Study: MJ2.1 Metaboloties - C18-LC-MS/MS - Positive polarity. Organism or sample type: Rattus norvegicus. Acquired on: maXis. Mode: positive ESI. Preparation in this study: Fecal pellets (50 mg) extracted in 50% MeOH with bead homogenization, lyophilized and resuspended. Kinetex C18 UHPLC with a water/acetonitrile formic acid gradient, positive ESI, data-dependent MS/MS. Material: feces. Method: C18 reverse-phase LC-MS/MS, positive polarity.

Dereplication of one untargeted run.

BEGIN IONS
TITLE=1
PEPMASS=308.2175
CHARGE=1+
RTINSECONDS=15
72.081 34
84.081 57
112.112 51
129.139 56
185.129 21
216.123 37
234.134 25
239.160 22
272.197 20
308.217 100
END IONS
Likely formula C13H29N3O5 ([M+H]+, ion C13H30N3O5+). Estimated probability 0.93.
Peaks:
  72.081 C4H10N+
  84.081 C5H10N+
  112.112 C7H14N+
  129.139 C7H17N2+
  216.123 C10H18NO4+ (C3H12N2O lost)
  234.134 C10H20NO5+ (C3H10N2 lost)
  239.160 C9H23N2O5+ (C4H7N lost)
  272.197 C13H26N3O3+ (2 H2O lost)
  308.217 C13H30N3O5+ (precursor)

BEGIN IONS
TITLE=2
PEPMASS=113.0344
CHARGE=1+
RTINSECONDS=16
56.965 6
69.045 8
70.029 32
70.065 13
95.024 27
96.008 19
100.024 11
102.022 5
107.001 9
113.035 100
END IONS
Likely formula C4H4N2O2 ([M+H]+, ion C4H5N2O2+). Estimated probability 0.96.
Peaks:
  69.045 C3H5N2+ (CO2 lost)
  70.029 C3H4NO+ (HNCO lost)
  95.024 C4H3N2O+ (H2O lost)
  96.008 C4H2NO2+ (NH3 lost)
  113.035 C4H5N2O2+ (precursor)
Chance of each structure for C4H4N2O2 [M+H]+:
  Uracil, O=c1cc[nH]c(=O)[nH]1: 0.50
  4-iminooxazin-3-one, N=c1cco[nH]c1=O: 0.03
  not listed: 0.47

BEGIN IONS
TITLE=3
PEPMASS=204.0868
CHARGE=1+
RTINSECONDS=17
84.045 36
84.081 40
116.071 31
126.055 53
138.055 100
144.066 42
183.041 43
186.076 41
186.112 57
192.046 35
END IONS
Composition C8H14NO5+; not identified further. Estimated probability 1.00.
Peaks:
  84.045 C4H6NO+
  84.081 C5H10N+
  116.071 C5H10NO2+ (C3H4O3 lost)
  126.055 C6H8NO2+ (C2H6O3 lost)
  138.055 C7H8NO2+ (CH6O3 lost)
  144.066 C6H10NO3+ (C2H4O2 lost)
  186.076 C8H12NO4+ (H2O lost)

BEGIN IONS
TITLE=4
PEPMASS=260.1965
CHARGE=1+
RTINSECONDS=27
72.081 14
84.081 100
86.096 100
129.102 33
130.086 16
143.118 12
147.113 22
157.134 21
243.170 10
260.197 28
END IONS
Level 3: C12H25N3O3 | [M+H]+ | Lysyl-Isoleucine or isomer | CCC(C)C(NC(=O)C(N)CCCCN)C(=O)O.
Peaks:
  72.081 C4H10N+
  84.081 C5H10N+
  86.096 C5H12N+
  129.102 C6H13N2O+
  130.086 C6H12NO2+
  143.118 C7H15N2O+
  147.113 C6H15N2O2+
  243.170 C12H23N2O3+ (NH3 lost)
  260.197 C12H26N3O3+ (precursor)

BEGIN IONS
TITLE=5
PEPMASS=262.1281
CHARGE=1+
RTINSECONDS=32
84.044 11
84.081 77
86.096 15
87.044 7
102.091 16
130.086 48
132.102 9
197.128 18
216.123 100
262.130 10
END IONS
Likely formula C11H19NO6 ([M+H]+, ion C11H20NO6+). Estimated probability 0.96.
Peaks:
  84.044 C4H6NO+
  84.081 C5H10N+
  86.096 C5H12N+
  87.044 C4H7O2+
  102.091 C5H12NO+
  130.086 C6H12NO2+
  132.102 C6H14NO2+
  216.123 C10H18NO4+ (CH2O2 lost)
  262.130 C11H20NO6+ (precursor)

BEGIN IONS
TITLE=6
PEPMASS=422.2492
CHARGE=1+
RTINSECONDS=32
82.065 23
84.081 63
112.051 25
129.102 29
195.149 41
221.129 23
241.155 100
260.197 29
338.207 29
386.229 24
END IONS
Tentative composition C18H36N3O8+. Likely class: Carboxylic acids and derivatives. Estimated probability 0.83.
Peaks:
  82.065 C5H8N+
  84.081 C5H10N+
  112.051 C4H6N3O+
  129.102 C6H13N2O+
  195.149 C11H19N2O+
  221.129 C12H17N2O2+
  241.155 C12H21N2O3+
  260.197 C12H26N3O3+
  338.207 C17H28N3O4+ (CH8O4 lost)
  386.229 C18H32N3O6+ (2 H2O lost)

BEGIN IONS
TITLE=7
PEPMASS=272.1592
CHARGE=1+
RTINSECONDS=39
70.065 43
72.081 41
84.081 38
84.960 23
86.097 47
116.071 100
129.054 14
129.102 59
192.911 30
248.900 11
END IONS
Likely formula C12H21N3O4 ([M+H]+, ion C12H22N3O4+). Estimated probability 0.94.
Peaks:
  70.065 C4H8N+
  72.081 C4H10N+
  84.081 C5H10N+
  86.097 C5H12N+
  116.071 C5H10NO2+
  129.054 C6H9O3+
  129.102 C6H13N2O+
Chance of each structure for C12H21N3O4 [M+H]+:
  Val-Gly-Pro, CC(C)C(N)C(=O)NCC(=O)N1CCCC1C(=O)O: 0.08
  Gly-Val-Pro, CC(C)C(NC(=O)CN)C(=O)N1CCCC1C(=O)O: 0.08
  not listed: 0.84

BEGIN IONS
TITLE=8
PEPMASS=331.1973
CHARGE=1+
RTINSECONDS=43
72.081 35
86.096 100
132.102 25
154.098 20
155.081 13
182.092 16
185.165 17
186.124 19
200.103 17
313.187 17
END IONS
Likely formula C14H26N4O5 ([M+H]+, ion C14H27N4O5+). Estimated probability 0.99.
Peaks:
  72.081 C4H10N+
  86.096 C5H12N+
  132.102 C6H14NO2+
  154.098 C7H12N3O+
  155.081 C7H11N2O2+
  182.092 C8H12N3O2+
  185.165 C10H21N2O+
  186.124 C8H16N3O2+
  200.103 C8H14N3O3+
  313.187 C14H25N4O4+ (H2O lost)

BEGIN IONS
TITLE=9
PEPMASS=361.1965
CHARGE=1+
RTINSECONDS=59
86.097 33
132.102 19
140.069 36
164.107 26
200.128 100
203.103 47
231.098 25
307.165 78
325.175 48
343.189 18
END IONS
Likely formula C16H28N2O7 ([M+H]+, ion C16H29N2O7+). Estimated probability 0.77.
Peaks:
  86.097 C5H12N+
  132.102 C6H14NO2+
  164.107 C10H14NO+
  200.128 C10H18NO3+
  203.103 C8H15N2O4+
  231.098 C9H15N2O5+
  307.165 C16H23N2O4+ (3 H2O lost)
  325.175 C16H25N2O5+ (2 H2O lost)

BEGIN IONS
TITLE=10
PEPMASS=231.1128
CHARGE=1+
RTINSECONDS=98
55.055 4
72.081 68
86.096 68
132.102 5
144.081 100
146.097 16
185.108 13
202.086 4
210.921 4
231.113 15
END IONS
Likely formula C13H14N2O2 ([M+H]+, ion C13H15N2O2+). Estimated probability 0.96.
Peaks:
  72.081 C4H10N+
  144.081 C10H10N+ (C3H5NO2 lost)
  146.097 C10H12N+ (C3H3NO2 lost)
  185.108 C12H13N2+ (CH2O2 lost)
  202.086 C12H12NO2+ (CH3N lost)
  231.113 C13H15N2O2+ (precursor)
Chance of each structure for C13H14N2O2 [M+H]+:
  CN1Cc2[nH]c3ccccc3c2CC1C(=O)O: 0.15
  Cc1cccc2c3c([nH]c12)CNC(C(=O)O)C3: 0.06
  Cc1ccc2[nH]c3c(c2c1)CC(C(=O)O)NC3: 0.05
  not listed: 0.74

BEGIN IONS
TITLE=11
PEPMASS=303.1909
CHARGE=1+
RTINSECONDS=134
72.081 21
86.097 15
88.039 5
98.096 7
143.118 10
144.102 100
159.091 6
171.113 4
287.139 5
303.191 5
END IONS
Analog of Thr-Ile (CCC(C)C(NC(=O)C(N)C(C)O)C(=O)O); mass difference +70.0419, +C4H6O. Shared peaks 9, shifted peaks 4. Ion C14H27N2O5+, neutral C14H26N2O5. The link is tentative.
Peaks:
  72.081 C4H10N+
  86.097 C5H12N+
  88.039 C3H6NO2+
  143.118 C7H15N2O+
  144.102 C7H14NO2+
  171.113 C8H15N2O2+
  303.191 C14H27N2O5+ (precursor)

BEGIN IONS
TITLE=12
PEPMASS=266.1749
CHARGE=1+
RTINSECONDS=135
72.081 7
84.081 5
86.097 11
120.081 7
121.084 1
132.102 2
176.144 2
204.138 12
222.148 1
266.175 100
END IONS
Composition C15H24NO3+; not identified further. Estimated probability 0.98.
Peaks:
  72.081 C4H10N+
  84.081 C5H10N+
  86.097 C5H12N+
  120.081 C8H10N+
  132.102 C6H14NO2+
  176.144 C12H18N+ (C3H6O3 lost)
  204.138 C13H18NO+ (C2H6O2 lost)
  222.148 C13H20NO2+ (C2H4O lost)
  266.175 C15H24NO3+ (precursor)

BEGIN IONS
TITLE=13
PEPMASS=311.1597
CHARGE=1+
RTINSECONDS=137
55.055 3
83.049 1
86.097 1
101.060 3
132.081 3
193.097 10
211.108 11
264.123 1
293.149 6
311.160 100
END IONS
Tentative composition C15H23N2O5+. Estimated probability 0.68.
Peaks:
  55.055 C4H7+
  83.049 C5H7O+
  86.097 C5H12N+
  101.060 C5H9O2+
  132.081 C9H10N+
  193.097 C10H13N2O2+
  211.108 C10H15N2O3+
  264.123 C14H18NO4+ (CH5NO lost)
  293.149 C15H21N2O4+ (H2O lost)
  311.160 C15H23N2O5+ (precursor)
Chance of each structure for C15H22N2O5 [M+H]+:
  5-[[3-(4-carboxybutoxy)-2-pyridinyl]amino]pentanoic acid, O=C(O)CCCCNc1ncccc1OCCCCC(=O)O: 0.31
  O=C(O)CCCCN(CCCCC(=O)O)c1ncccc1O (in silico): 0.03
  not listed: 0.66

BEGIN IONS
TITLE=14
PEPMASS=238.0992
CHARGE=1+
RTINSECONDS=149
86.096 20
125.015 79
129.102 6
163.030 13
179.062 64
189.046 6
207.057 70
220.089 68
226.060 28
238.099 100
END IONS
Ketamine, CNC1(c2ccccc2Cl)CCCCC1=O; C13H16ClNO, [M+H]+. No standard was run. Estimated probability 0.92.
Peaks:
  86.096 C5H12N+
  125.015 C7H6Cl+ chlorobenzyl
  163.030 C10H8Cl+ (C3H9NO lost)
  179.062 C11H12Cl+ (C2H5NO lost)
  189.046 C12H10Cl+ (CH7NO lost)
  207.057 C12H12ClO+ (CH5N lost)
  220.089 C13H15ClN+ (H2O lost)
  238.099 C13H17ClNO+ (precursor)
Chance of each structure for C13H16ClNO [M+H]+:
  Ketamine, CNC1(c2ccccc2Cl)CCCCC1=O: 0.92
  not listed: 0.08

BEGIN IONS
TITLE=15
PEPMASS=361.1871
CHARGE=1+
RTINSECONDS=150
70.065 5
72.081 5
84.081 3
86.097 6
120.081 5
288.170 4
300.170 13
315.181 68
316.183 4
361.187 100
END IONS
Tentative composition C18H25N4O4+. Estimated probability 0.66.
Peaks:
  70.065 C4H8N+
  72.081 C4H10N+
  84.081 C5H10N+
  86.097 C5H12N+
  120.081 C8H10N+
  288.170 C16H22N3O2+ (C2H3NO2 lost)
  300.170 C17H22N3O2+ (CH3NO2 lost)
  315.181 C17H23N4O2+ (CH2O2 lost)
  361.187 C18H25N4O4+ (precursor)

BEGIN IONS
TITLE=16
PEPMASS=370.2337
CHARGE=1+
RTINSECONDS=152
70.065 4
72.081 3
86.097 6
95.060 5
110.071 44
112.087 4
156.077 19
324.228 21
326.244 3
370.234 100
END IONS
Tentative composition C18H32N3O5+. Likely class: Carboxylic acids and derivatives. Estimated probability 0.84.
Peaks:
  70.065 C4H8N+
  72.081 C4H10N+
  86.097 C5H12N+
  95.060 C5H7N2+
  110.071 C5H8N3+
  112.087 C5H10N3+
  156.077 C6H10N3O2+
  324.228 C17H30N3O3+ (CH2O2 lost)
  326.244 C17H32N3O3+ (CO2 lost)
  370.234 C18H32N3O5+ (precursor)

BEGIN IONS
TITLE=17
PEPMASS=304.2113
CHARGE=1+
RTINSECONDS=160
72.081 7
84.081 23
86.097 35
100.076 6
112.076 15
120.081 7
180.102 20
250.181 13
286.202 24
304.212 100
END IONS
Likely formula C15H29NO5 ([M+H]+, ion C15H30NO5+). Estimated probability 0.95.
Peaks:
  72.081 C4H10N+
  84.081 C5H10N+
  86.097 C5H12N+
  100.076 C5H10NO+
  112.076 C6H10NO+
  120.081 C8H10N+
  250.181 C15H24NO2+ (3 H2O lost)
  286.202 C15H28NO4+ (H2O lost)
  304.212 C15H30NO5+ (precursor)

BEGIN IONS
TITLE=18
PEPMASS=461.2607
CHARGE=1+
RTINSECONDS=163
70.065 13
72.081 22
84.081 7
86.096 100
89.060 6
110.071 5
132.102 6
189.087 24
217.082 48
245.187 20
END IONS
Likely formula C20H36N4O8 ([M+H]+, ion C20H37N4O8+). Estimated probability 0.97.
Peaks:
  70.065 C4H8N+
  72.081 C4H10N+
  84.081 C5H10N+
  86.096 C5H12N+
  89.060 C4H9O2+
  110.071 C5H8N3+
  132.102 C6H14NO2+
  189.087 C7H13N2O4+
  217.082 C8H13N2O5+
  245.187 C12H25N2O3+

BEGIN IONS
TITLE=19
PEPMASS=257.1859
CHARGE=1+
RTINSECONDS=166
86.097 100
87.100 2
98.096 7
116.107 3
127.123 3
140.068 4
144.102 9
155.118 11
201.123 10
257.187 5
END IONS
Likely formula C13H24N2O3 ([M+H]+, ion C13H25N2O3+). Estimated probability 0.88.
Peaks:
  86.097 C5H12N+
  98.096 C6H12N+
  144.102 C7H14NO2+
  155.118 C8H15N2O+
  201.123 C9H17N2O3+ (C4H8 lost)
  257.187 C13H25N2O3+ (precursor)

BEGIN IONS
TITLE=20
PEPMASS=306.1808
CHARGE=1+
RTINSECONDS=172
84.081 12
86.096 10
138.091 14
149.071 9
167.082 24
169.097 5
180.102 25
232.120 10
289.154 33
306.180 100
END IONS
Composition C16H24N3O3+; not identified further. Estimated probability 0.98.
Peaks:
  84.081 C5H10N+
  86.096 C5H12N+
  138.091 C8H12NO+
  149.071 C8H9N2O+
  167.082 C8H11N2O2+
  169.097 C8H13N2O2+
  180.102 C10H14NO2+
  232.120 C13H16N2O2+•
  289.154 C16H21N2O3+ (NH3 lost)
  306.180 C16H24N3O3+ (precursor)

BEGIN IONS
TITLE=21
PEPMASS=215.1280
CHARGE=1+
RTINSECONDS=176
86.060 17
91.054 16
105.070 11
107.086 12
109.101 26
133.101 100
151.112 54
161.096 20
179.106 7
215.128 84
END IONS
Composition C11H19O4+; not identified further. Estimated probability 1.00.
Peaks:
  91.054 C7H7+
  105.070 C8H9+
  107.086 C8H11+
  109.101 C8H13+
  133.101 C10H13+ (CH6O4 lost)
  151.112 C10H15O+ (CH2O2 + H2O lost)
  161.096 C11H13O+ (3 H2O lost)
  179.106 C11H15O2+ (2 H2O lost)
  215.128 C11H19O4+ (precursor)

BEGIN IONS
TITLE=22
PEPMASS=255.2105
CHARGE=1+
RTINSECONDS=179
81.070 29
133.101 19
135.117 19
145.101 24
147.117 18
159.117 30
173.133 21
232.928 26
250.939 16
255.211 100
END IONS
Composition C19H27+; not identified further. Estimated probability 1.00.
Peaks:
  81.070 C6H9+
  133.101 C10H13+
  135.117 C10H15+
  145.101 C11H13+
  147.117 C11H15+
  159.117 C12H15+ (C7H12 lost)
  173.133 C13H17+ (C6H10 lost)
  255.211 C19H27+ (precursor)
Chance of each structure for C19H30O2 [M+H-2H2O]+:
  CC12C=CCC1C1C(O)CC3CC(O)CCC3(C)C1CC2: 0.08
  CC12C=CC3C(CCC4CC(O)CCC43C)C1CCC2O: 0.05
  Cetadiol, CC12CCC3C(CC=C4CC(O)CCC43C)C1CC(O)C2: 0.03
  not listed: 0.84

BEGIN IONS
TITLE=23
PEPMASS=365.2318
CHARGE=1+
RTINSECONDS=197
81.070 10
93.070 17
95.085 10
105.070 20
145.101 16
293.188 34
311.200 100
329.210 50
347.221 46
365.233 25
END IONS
Composition C21H33O5+; not identified further. Estimated probability 1.00.
Peaks:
  81.070 C6H9+
  93.070 C7H9+
  95.085 C7H11+
  105.070 C8H9+
  145.101 C11H13+
  311.200 C21H27O2+ (3 H2O lost)
  329.210 C21H29O3+ (2 H2O lost)
  347.221 C21H31O4+ (H2O lost)
  365.233 C21H33O5+ (precursor)

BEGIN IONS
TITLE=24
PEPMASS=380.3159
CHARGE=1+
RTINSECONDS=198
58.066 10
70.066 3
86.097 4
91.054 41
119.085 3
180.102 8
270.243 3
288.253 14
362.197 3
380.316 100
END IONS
Composition C23H42NO3+; not identified further. Estimated probability 0.99.
Peaks:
  58.066 C3H8N+
  70.066 C4H8N+
  86.097 C5H12N+
  91.054 C7H7+
  119.085 C9H11+
  180.102 C10H14NO2+
  270.243 C16H32NO2+
  288.253 C16H34NO3+ (C7H8 lost)
  380.316 C23H42NO3+ (precursor)

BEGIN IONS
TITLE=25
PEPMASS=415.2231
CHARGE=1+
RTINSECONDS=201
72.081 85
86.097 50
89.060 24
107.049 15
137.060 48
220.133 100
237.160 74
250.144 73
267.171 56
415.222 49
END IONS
Likely formula C23H30N2O5 ([M+H]+, ion C23H31N2O5+). Likely class: Phenols. Estimated probability 0.96.
Peaks:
  72.081 C4H10N+
  86.097 C5H12N+
  107.049 C7H7O+
  137.060 C8H9O2+
  220.133 C13H18NO2+
  237.160 C13H21N2O2+
  250.144 C14H20NO3+
  267.171 C14H23N2O3+
  415.222 C23H31N2O5+ (precursor)
Chance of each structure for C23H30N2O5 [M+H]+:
  COc1cc(CCC(=O)NCCCCNC(=O)CCc2ccc(O)cc2)ccc1O (in silico): 0.21
  not listed: 0.79

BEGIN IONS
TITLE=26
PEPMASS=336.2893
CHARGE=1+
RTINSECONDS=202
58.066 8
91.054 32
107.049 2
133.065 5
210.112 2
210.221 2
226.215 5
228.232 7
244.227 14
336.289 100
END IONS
Likely formula C21H38NO2 ([M]+, ion C21H38NO2+). Estimated probability 0.92.
Peaks:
  58.066 C3H8N+
  91.054 C7H7+
  107.049 C7H7O+
  133.065 C9H9O+
  210.221 C14H28N+
  228.232 C14H30NO+
  244.227 C14H30NO2+ (C7H8 lost)
  336.289 C21H38NO2+ (precursor)
Chance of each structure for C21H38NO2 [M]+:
  C[N+](C)(CCCCCCCCCCC(O)CO)Cc1ccccc1 (in silico): 0.19
  not listed: 0.81

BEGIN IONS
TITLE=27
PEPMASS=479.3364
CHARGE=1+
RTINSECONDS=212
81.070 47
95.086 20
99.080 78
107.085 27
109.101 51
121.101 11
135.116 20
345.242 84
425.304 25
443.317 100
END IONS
Composition C28H47O6+; not identified further. Estimated probability 0.99.
Peaks:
  81.070 C6H9+
  95.086 C7H11+
  99.080 C6H11O+
  107.085 C8H11+
  109.101 C8H13+
  121.101 C9H13+
  135.116 C10H15+
  345.242 C22H33O3+
  425.304 C28H41O3+ (3 H2O lost)
  443.317 C28H43O4+ (2 H2O lost)

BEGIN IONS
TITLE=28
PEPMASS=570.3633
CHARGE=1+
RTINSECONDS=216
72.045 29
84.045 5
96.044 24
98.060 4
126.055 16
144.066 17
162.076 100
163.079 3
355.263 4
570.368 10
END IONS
Likely formula C30H51NO9 ([M+H]+, ion C30H52NO9+). Estimated probability 0.96.
Peaks:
  72.045 C3H6NO+
  84.045 C4H6NO+
  96.044 C5H6NO+
  98.060 C5H8NO+
  126.055 C6H8NO2+
  144.066 C6H10NO3+
  162.076 C6H12NO4+
  570.368 C30H52NO9+ (precursor)

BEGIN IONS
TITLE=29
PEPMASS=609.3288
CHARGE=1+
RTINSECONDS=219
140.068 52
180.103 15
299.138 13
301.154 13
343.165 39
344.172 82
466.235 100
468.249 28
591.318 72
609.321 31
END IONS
Likely formula C33H44N4O7 ([M+H]+, ion C33H45N4O7+). Likely class: Tetrapyrroles and derivatives. Estimated probability 0.96.
Peaks:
  180.103 C10H14NO2+
  299.138 C17H19N2O3+
  301.154 C17H21N2O3+
  343.165 C19H23N2O4+
  344.172 C19H24N2O4+•
  466.235 C26H32N3O5+
  468.249 C26H34N3O5+
  591.318 C33H43N4O6+ (H2O lost)

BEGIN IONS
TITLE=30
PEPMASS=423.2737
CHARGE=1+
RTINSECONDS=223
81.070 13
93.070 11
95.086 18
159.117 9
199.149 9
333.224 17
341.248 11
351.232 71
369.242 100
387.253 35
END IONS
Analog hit: 3alpha,6beta,7beta,12alpha-Tetrahydroxy-5beta-cholan-24-oic Acid | CC(CCC(=O)O)C1CCC2C3C(O)C(O)C4CC(O)CCC4(C)C3CC(O)C12C | [M+H]+ | delta -2.0157 | -H2. (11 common, 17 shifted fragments) Formula C24H38O6, [M+H]+. The link is tentative.
Peaks:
  159.117 C12H15+
  341.248 C23H33O2+ (CH6O4 lost)
  351.232 C24H31O2+ (H8O4 lost)
  369.242 C24H33O3+ (3 H2O lost)
  387.253 C24H35O4+ (2 H2O lost)

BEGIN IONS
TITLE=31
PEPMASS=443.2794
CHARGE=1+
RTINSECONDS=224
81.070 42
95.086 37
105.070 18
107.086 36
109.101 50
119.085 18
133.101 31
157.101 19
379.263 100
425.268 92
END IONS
Composition C27H39O5+; not identified further. Estimated probability 1.00.
Peaks:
  81.070 C6H9+
  95.086 C7H11+
  105.070 C8H9+
  107.086 C8H11+
  109.101 C8H13+
  119.085 C9H11+
  133.101 C10H13+
  157.101 C12H13+
  379.263 C26H35O2+ (CH2O2 + H2O lost)
  425.268 C27H37O4+ (H2O lost)

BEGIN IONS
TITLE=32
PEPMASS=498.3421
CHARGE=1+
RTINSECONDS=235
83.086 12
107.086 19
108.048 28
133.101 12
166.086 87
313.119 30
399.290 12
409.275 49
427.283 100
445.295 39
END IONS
Composition C27H48NO7+; not identified further. Likely class: Steroids and steroid derivatives. Estimated probability 0.95.
Peaks:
  83.086 C6H11+
  107.086 C8H11+
  133.101 C10H13+
  166.086 C9H12NO2+
  399.290 C26H39O3+ (CH9NO4 lost)
  409.275 C27H37O3+ (H11NO4 lost)
  427.283 C27H39O4+ (H9NO3 lost)
  445.295 C27H41O5+ (2 H2O + NH3 lost)

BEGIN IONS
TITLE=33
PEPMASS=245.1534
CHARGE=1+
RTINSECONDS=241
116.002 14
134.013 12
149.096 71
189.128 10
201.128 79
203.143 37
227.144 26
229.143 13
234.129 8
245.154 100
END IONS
Composition C16H21O2+; not identified further. Estimated probability 0.98.
Peaks:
  149.096 C10H13O+ (C6H8O lost)
  189.128 C13H17O+ (C3H4O lost)
  201.128 C14H17O+ (C2H4O lost)
  203.143 C14H19O+ (C2H2O lost)
  227.144 C16H19O+ (H2O lost)
  245.154 C16H21O2+ (precursor)

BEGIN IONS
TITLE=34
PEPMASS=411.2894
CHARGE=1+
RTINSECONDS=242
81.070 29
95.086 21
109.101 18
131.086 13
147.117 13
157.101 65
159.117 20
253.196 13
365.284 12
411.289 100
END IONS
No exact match. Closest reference: Iloprost, CC#CCC(C)C(O)C=CC1C(O)CC2CC(=CCCCC(=O)O)CC21 ([M+H-H2O]+ 343.2268), shifted by +68.0626 (+C5H8). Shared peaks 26, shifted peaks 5. That gives C27H39O3+. The scaffold is a hypothesis.
Peaks:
  81.070 C6H9+
  95.086 C7H11+
  109.101 C8H13+
  131.086 C10H11+
  147.117 C11H15+
  157.101 C12H13+
  159.117 C12H15+
  253.196 C19H25+
  411.289 C27H39O3+ (precursor)

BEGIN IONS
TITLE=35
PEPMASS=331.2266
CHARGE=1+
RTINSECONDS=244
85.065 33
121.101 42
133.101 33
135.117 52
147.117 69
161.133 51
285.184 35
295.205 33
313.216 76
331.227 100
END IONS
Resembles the [M+H-H2O]+ spectrum of 12,15-dihydroxy-7-methyl-8-oxabicyclo[11.3.0]hexadeca-2,10-dien-9-one (CC1CCCC=CC2CC(O)CC2C(O)C=CC(=O)O1, m/z 263.1642); the precursor differs by +C5H8. 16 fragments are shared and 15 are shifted. That gives C21H31O3+. The scaffold is a hypothesis.
Peaks:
  121.101 C9H13+
  133.101 C10H13+
  135.117 C10H15+
  147.117 C11H15+
  161.133 C12H17+
  295.205 C21H27O+ (2 H2O lost)
  313.216 C21H29O2+ (H2O lost)
  331.227 C21H31O3+ (precursor)

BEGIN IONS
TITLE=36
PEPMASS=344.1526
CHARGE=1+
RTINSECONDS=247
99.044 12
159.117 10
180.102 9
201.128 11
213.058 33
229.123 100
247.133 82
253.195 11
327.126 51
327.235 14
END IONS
Composition C16H26NO5S+; not identified further. Estimated probability 0.96.
Peaks:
  99.044 C5H7O2+
  159.117 C12H15+
  180.102 C10H14NO2+
  201.128 C14H17O+
  213.058 C10H13O3S+
  229.123 C15H17O2+
  247.133 C15H19O3+ (CH7NO2S lost)
  327.126 C16H23O5S+ (NH3 lost)

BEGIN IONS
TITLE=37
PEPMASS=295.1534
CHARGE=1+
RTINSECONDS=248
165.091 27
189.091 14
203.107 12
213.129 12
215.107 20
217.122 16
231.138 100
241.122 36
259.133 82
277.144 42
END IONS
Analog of Zaluzanin C, 15-hydroxy (C=C1C(=O)OC2C1CCC(=C)C1CC(O)C(CO)C12); mass difference +30.0106, +CH2O. 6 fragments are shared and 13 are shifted. Ion C16H23O5+, neutral C16H22O5. Treat the relationship as a lead only.
Peaks:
  189.091 C12H13O2+
  203.107 C13H15O2+ (C3H8O3 lost)
  215.107 C14H15O2+ (C2H8O3 lost)
  217.122 C14H17O2+ (C2H6O3 lost)
  231.138 C15H19O2+ (CH2O2 + H2O lost)
  241.122 C16H17O2+ (3 H2O lost)
  259.133 C16H19O3+ (2 H2O lost)
  277.144 C16H21O4+ (H2O lost)

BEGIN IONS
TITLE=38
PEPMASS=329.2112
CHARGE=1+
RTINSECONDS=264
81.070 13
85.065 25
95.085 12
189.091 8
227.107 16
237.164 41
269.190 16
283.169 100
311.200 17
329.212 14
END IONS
Composition C21H29O3+; not identified further. Estimated probability 0.99.
Peaks:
  81.070 C6H9+
  85.065 C5H9O+
  95.085 C7H11+
  189.091 C12H13O2+
  227.107 C15H15O2+
  237.164 C18H21+ (C3H8O3 lost)
  269.190 C19H25O+ (C2H4O2 lost)
  283.169 C19H23O2+ (C2H6O lost)
  311.200 C21H27O2+ (H2O lost)
  329.212 C21H29O3+ (precursor)
